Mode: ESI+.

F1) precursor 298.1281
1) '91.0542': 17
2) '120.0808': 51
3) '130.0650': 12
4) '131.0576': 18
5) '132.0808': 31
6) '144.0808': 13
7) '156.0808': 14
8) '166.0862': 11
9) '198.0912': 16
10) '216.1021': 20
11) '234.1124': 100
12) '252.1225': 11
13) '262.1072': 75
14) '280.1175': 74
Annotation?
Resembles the [M+H]+ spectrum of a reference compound (O=CC(NC(Cc1ccccc1)C(=O)O)C(O)C(O)C(O)CO, m/z 328.1391); the precursor differs by -CH2O. Formula C14H19NO6, [M+H]+. The formula is firmer than the structure. Elutes at 0.5 min.
Peaks: 280.1175: C14H18NO5+ (loss of H2O); 262.1072: C14H16NO4+ (loss of 2 H2O); 252.1225: C13H18NO4+ (loss of CH2O2); 234.1124: C13H16NO3+ (loss of CH2O2 + H2O); 216.1021: C13H14NO2+ (loss of CH6O4); 198.0912: C13H12NO+ (loss of CH8O5); 166.0862: C9H12NO2+ (loss of C5H8O4); 156.0808: C11H10N+ (loss of C3H10O6); 144.0808: C10H10N+ (loss of C4H10O6); 132.0808: C9H10N+ (loss of C5H10O6); 130.0650: C9H8N+ (loss of C5H12O6); 120.0808: C8H10N+ (loss of C6H10O6); 91.0542: C7H7+

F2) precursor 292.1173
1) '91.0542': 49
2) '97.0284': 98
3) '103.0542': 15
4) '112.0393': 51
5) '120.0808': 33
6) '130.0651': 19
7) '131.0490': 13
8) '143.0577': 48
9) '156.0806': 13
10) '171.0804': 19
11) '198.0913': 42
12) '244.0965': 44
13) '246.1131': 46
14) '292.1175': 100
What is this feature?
Best ion formula, uncertain: C15H18NO5+. Elutes at 0.5 min.
Peaks: 292.1175: precursor; 246.1131: C14H16NO3+ (loss of CH2O2); 244.0965: C14H14NO3+ (loss of CH4O2); 198.0913: C13H12NO+ (loss of C2H6O4); 171.0804: C12H11O+ (loss of C3H7NO4); 156.0806: C11H10N+ (loss of C4H8O5); 131.0490: C9H7O+ (loss of C6H11NO4); 130.0651: C9H8N+ (loss of C6H10O5); 120.0808: C8H10N+ (loss of C7H8O5); 112.0393: C5H6NO2+ (loss of C10H12O3); 103.0542: C8H7+ (loss of C7H11NO5); 97.0284: C5H5O2+ (loss of C10H13NO3); 91.0542: C7H7+

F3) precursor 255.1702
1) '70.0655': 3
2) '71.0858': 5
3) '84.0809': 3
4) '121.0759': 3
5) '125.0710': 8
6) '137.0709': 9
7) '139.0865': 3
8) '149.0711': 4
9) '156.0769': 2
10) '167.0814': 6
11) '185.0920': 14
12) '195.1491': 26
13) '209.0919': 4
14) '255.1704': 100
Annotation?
Ion formula C13H23N2O3+; adduct and structure open. Elutes at 0.5 min.
Peaks: 255.1704: precursor; 195.1491: C11H19N2O+ (loss of C2H4O2); 185.0920: C8H13N2O3+ (loss of C5H10); 167.0814: C8H11N2O2+ (loss of C5H12O); 139.0865: C7H11N2O+ (loss of C6H12O2); 137.0709: C7H9N2O+ (loss of C6H14O2); 125.0710: C6H9N2O+ (loss of C7H14O2); 121.0759: C7H9N2+ (loss of C6H14O3); 84.0809: C5H10N+ (loss of C8H13NO3); 71.0858: C5H11+ (loss of C8H12N2O3); 70.0655: C4H8N+ (loss of C9H15NO3)

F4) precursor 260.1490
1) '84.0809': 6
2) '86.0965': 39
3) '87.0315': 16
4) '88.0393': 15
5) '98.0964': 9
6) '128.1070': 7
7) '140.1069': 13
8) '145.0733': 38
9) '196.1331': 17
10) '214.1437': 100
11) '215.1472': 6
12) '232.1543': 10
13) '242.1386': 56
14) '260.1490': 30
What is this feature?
Ion formula C12H22NO5+; adduct and structure open. Elutes at 0.5 min.
Peaks: 260.1490: precursor; 242.1386: C12H20NO4+ (loss of H2O); 232.1543: C11H22NO4+ (loss of CO); 214.1437: C11H20NO3+ (loss of CH2O2); 196.1331: C11H18NO2+ (loss of CH2O2 + H2O); 140.1069: C8H14NO+ (loss of C4H8O4); 128.1070: C7H14NO+ (loss of C5H8O4); 98.0964: C6H12N+ (loss of C6H10O5); 88.0393: C3H6NO2+ (loss of C9H16O3); 86.0965: C5H12N+ (loss of C7H10O5); 84.0809: C5H10N+ (loss of C7H12O5)

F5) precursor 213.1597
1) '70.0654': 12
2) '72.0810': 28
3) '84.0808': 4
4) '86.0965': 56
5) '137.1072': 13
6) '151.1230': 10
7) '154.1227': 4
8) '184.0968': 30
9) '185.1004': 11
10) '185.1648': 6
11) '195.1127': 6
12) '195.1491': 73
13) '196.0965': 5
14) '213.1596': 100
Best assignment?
Ion formula C11H21N2O2+; adduct and structure open. Elutes at 0.5 min.
Peaks: 213.1596: precursor; 195.1491: C11H19N2O+ (loss of H2O); 185.1648: C10H21N2O+ (loss of CO); 154.1227: C9H16NO+ (loss of C2H5NO); 151.1230: C9H15N2+ (loss of C2H6O2); 137.1072: C8H13N2+ (loss of C3H8O2); 86.0965: C5H12N+ (loss of C6H9NO2); 84.0808: C5H10N+ (loss of C6H11NO2); 72.0810: C4H10N+ (loss of C7H11NO2); 70.0654: C4H8N+ (loss of C7H13NO2)

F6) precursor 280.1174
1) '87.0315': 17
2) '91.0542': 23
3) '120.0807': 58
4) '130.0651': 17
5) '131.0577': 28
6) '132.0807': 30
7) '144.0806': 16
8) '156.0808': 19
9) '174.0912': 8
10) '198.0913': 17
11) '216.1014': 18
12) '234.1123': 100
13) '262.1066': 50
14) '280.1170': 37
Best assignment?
Ion formula C14H18NO5+; adduct and structure open. Elutes at 0.5 min.
Peaks: 280.1170: precursor; 262.1066: C14H16NO4+ (loss of H2O); 234.1123: C13H16NO3+ (loss of CH2O2); 216.1014: C13H14NO2+ (loss of CH2O2 + H2O); 198.0913: C13H12NO+ (loss of CH6O4); 174.0912: C11H12NO+ (loss of C3H6O4); 156.0808: C11H10N+ (loss of C3H8O5); 144.0806: C10H10N+ (loss of C4H8O5); 132.0807: C9H10N+ (loss of C5H8O5); 130.0651: C9H8N+ (loss of C5H10O5); 120.0807: C8H10N+ (loss of C6H8O5); 91.0542: C7H7+ (loss of C7H11NO5)

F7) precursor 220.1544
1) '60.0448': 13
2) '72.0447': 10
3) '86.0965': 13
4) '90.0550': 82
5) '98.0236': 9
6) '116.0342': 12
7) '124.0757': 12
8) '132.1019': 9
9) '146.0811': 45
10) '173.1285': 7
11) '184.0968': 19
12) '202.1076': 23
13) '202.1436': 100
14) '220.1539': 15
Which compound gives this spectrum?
Likely formula C10H21NO4 ([M+H]+, ion C10H22NO4+). Elutes at 0.5 min.
Peaks: 220.1539: precursor; 202.1436: C10H20NO3+ (loss of H2O); 146.0811: C6H12NO3+ (loss of C4H10O); 132.1019: C6H14NO2+ (loss of C4H8O2); 124.0757: C7H10NO+ (loss of C3H12O3); 116.0342: C4H6NO3+ (loss of C6H16O); 98.0236: C4H4NO2+ (loss of C6H18O2); 90.0550: C3H8NO2+ (loss of C7H14O2); 86.0965: C5H12N+ (loss of C5H10O4); 72.0447: C3H6NO+ (loss of C7H16O3); 60.0448: C2H6NO+ (loss of C8H16O3)

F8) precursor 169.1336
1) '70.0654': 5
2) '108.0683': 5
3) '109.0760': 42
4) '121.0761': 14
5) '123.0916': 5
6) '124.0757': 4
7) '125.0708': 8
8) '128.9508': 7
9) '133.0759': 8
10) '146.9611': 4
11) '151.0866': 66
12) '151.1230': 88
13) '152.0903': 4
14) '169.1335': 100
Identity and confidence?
Ion formula C9H17N2O+; adduct and structure open. Elutes at 0.5 min.
Peaks: 169.1335: precursor; 151.1230: C9H15N2+ (loss of H2O); 125.0708: C6H9N2O+ (loss of C3H8); 124.0757: C7H10NO+ (loss of C2H7N); 123.0916: C7H11N2+ (loss of C2H6O); 121.0761: C7H9N2+ (loss of C2H8O); 109.0760: C6H9N2+ (loss of C3H8O); 70.0654: C4H8N+ (loss of C5H9NO)

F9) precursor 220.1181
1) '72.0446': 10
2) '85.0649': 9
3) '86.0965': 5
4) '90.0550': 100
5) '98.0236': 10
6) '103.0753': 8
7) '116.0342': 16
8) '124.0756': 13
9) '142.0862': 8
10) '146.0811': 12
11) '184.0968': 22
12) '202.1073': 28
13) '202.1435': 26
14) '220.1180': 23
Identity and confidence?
pantothenic acid, C9H17NO5, [M+H]+, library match (level 2). SMILES CC(C)(CO)C(O)C(=O)NCCC(=O)O. Elutes at 0.5 min.
Peaks: 220.1180: precursor; 202.1073: C9H16NO4+ (loss of H2O); 184.0968: C9H14NO3+ (loss of 2 H2O); 142.0862: C7H12NO2+ (loss of C2H6O3); 124.0756: C7H10NO+ (loss of C2H8O4); 116.0342: C4H6NO3+ (loss of C5H12O2); 103.0753: C5H11O2+ (loss of C4H7NO3); 98.0236: C4H4NO2+ (loss of C5H14O3); 90.0550: C3H8NO2+ (loss of C6H10O3); 86.0965: C5H12N+ (loss of C4H6O5); 85.0649: C5H9O+ (loss of C4H9NO4); 72.0446: C3H6NO+ (loss of C6H12O4)

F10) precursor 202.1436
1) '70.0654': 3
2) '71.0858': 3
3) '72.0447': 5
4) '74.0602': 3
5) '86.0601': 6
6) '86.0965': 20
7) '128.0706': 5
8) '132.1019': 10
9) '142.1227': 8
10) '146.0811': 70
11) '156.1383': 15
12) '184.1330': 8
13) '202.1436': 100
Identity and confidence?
Ion formula C10H20NO3+; adduct and structure open. Elutes at 0.5 min.
Peaks: 202.1436: precursor; 184.1330: C10H18NO2+ (loss of H2O); 156.1383: C9H18NO+ (loss of CH2O2); 146.0811: C6H12NO3+ (loss of C4H8); 142.1227: C8H16NO+ (loss of C2H4O2); 132.1019: C6H14NO2+ (loss of C4H6O); 128.0706: C6H10NO2+ (loss of C4H10O); 86.0965: C5H12N+ (loss of C5H8O3); 86.0601: C4H8NO+ (loss of C6H12O2); 74.0602: C3H8NO+ (loss of C7H12O2); 72.0447: C3H6NO+ (loss of C7H14O2); 71.0858: C5H11+ (loss of C5H9NO3); 70.0654: C4H8N+ (loss of C6H12O3)

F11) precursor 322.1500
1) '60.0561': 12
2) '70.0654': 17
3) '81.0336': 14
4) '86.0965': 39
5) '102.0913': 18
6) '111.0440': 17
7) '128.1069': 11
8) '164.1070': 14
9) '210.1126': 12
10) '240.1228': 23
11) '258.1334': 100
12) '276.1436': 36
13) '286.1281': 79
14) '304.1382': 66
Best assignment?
Likely formula C13H23NO8 ([M+H]+, ion C13H24NO8+). Class: Carboxylic acids and derivatives. Elutes at 0.5 min.
Peaks: 304.1382: C13H22NO7+ (loss of H2O); 286.1281: C13H20NO6+ (loss of 2 H2O); 276.1436: C12H22NO6+ (loss of CH2O2); 258.1334: C12H20NO5+ (loss of CH2O2 + H2O); 240.1228: C12H18NO4+ (loss of CH6O4); 210.1126: C11H16NO3+ (loss of C2H8O5); 164.1070: C10H14NO+ (loss of C3H10O7); 128.1069: C7H14NO+ (loss of C6H10O7); 111.0440: C6H7O2+; 102.0913: C5H12NO+; 86.0965: C5H12N+; 81.0336: C5H5O+; 70.0654: C4H8N+

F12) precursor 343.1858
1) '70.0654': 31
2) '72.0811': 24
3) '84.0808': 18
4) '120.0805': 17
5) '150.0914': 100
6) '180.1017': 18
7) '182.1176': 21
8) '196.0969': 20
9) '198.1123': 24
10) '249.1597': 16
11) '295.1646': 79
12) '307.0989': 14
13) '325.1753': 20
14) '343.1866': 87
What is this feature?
Best ion formula, uncertain: C16H27N2O6+. Elutes at 0.5 min.
Peaks: 343.1866: precursor; 325.1753: C16H25N2O5+ (loss of H2O); 295.1646: C15H23N2O4+ (loss of CH4O2); 249.1597: C14H21N2O2+ (loss of C2H6O4); 198.1123: C10H16NO3+ (loss of C6H11NO3); 196.0969: C10H14NO3+ (loss of C6H13NO3); 182.1176: C10H16NO2+ (loss of C6H11NO4); 180.1017: C10H14NO2+ (loss of C6H13NO4); 150.0914: C9H12NO+ (loss of C7H15NO5); 120.0805: C8H10N+; 84.0808: C5H10N+; 72.0811: C4H10N+; 70.0654: C4H8N+

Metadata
Source: Mus musculus
Instrument: Q Exactive
Strain: C57BL/6N
Method: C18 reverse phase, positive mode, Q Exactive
Extract: methanol-water (1:1)
Material: stool
Latitude and longitude as deposited: 42.06 N, 87.67 W
Treatment: MV
Sleep: sleep deprivation
Time: necropsy
Dataset: ONR Primary - Stool
